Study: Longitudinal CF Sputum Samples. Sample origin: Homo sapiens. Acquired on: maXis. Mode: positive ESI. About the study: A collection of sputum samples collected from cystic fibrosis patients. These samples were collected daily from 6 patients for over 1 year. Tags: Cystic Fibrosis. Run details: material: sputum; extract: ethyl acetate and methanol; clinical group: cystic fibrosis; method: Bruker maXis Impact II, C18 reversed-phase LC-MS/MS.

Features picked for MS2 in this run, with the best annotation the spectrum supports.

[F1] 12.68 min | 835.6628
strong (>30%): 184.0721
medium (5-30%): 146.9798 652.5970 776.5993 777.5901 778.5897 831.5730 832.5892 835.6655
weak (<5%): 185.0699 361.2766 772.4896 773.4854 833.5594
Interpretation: Ion formula C47H93N2NaO6P+; adduct and structure open. Likely class: Sphingolipids. (p = 0.95)

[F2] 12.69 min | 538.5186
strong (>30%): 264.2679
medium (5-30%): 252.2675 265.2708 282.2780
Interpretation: Cer 18:1;O2/16:0, C34H67NO3, [M+H]+; ceramide by its class-specific fragments. Double-bond positions are not determined.

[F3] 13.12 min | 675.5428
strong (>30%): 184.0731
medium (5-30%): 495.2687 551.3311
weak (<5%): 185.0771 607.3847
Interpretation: Fragments are those of a sphingomyelin. Mass fits SM 32:1;O2, C37H75N2O6P, as [M+H]+. Sum composition; the individual chains are not resolved.

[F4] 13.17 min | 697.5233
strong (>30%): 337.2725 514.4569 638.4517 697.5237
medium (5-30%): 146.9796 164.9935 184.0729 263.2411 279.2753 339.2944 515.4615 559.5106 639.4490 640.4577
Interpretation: Ion C37H75N2NaO6P+, likely [M+Na]+ of C37H75N2O6P; structure open. (p = 0.93)
